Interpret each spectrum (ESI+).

{"Title": "S1", "ParentMz": 298.2381, "Z": "1+", "data": [[67.055, 35, "C5H7+"], [69.070, 39, "C5H9+"], [73.040, 49], [74.097, 84], [81.070, 53, "C6H9+"], [83.086, 57, "C6H11+"], [93.070, 28, "C7H9+"], [95.086, 100, "C7H11+"], [107.086, 36, "C8H11+ (C9H21NO3 lost)"], [109.101, 92, "C8H13+ (C9H19NO3 lost)"], [121.101, 49, "C9H13+ (C8H19NO3 lost)"], [123.081, 89, "C8H11O+ (C9H21NO2 lost)"], [123.117, 42, "C9H15+ (C8H17NO3 lost)"], [137.133, 29, "C10H17+ (C7H15NO3 lost)"], [143.118, 26], [147.117, 26, "C11H15+ (C6H17NO3 lost)"], [255.206, 50], [269.259, 49]]}
Interpretation: Ion formula C17H32NO3+; adduct and structure open. tR 261 s.

{"Title": "S2", "ParentMz": 259.2384, "Z": "1+", "data": [[55.055, 5, "C4H7+"], [57.070, 5, "C4H9+"], [61.040, 14], [69.070, 14, "C5H9+ (C9H22N2O2 lost)"], [73.040, 74, "C2H5N2O+ (C12H26O lost)"], [83.086, 16, "C6H11+ (C8H20N2O2 lost)"], [97.101, 6, "C7H13+ (C7H18N2O2 lost)"], [109.101, 4, "C8H13+ (C6H18N2O2 lost)"], [111.117, 6, "C8H15+ (C6H16N2O2 lost)"], [198.222, 7, "C13H28N+ (CH3NO2 lost)"], [241.228, 100, "C14H29N2O+ (H2O lost)"], [242.231, 19]]}
Interpretation: Ion C14H31N2O2+, likely [M+H]+ of C14H30N2O2; structure open. tR 263 s.

{"Title": "S3", "ParentMz": 281.2207, "Z": "1+", "data": [[82.945, 4], [84.081, 4, "C5H10N+ (C9H20NNaO2 lost)"], [95.086, 4, "C7H11+ (C7H19N2NaO2 lost)"], [109.102, 5, "C8H13+ (C6H17N2NaO2 lost)"], [123.081, 4, "C8H11O+ (C6H19N2NaO lost)"], [126.128, 4, "C8H16N+ (C6H14NNaO2 lost)"], [127.087, 6, "C6H11N2O+ (C8H19NaO lost)"], [140.144, 9, "C9H18N+ (C5H12NNaO2 lost)"], [168.175, 14, "C11H22N+ (C3H8NNaO2 lost)"], [169.134, 4, "C9H17N2O+ (C5H13NaO lost)"], [183.150, 9, "C10H19N2O+ (C4H11NaO lost)"], [211.181, 8, "C12H23N2O+ (C2H7NaO lost)"], [225.103, 14], [238.111, 5], [238.253, 4], [239.118, 9], [241.227, 5, "C14H29N2O+ (HNaO lost)"], [281.221, 100, "C14H30N2NaO2+ precursor"]]}
Interpretation: Ion C14H30N2NaO2+, likely [M+Na]+ of C14H30N2O2; structure open. Another ion of the same compound would help confirm this. tR 264 s.

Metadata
Instrument: Q Exactive
Study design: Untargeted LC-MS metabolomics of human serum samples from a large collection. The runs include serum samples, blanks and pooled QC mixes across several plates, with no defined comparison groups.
Run type: blank
Data set: U19 T1000 Serum Untargeted Metabolomics
Repository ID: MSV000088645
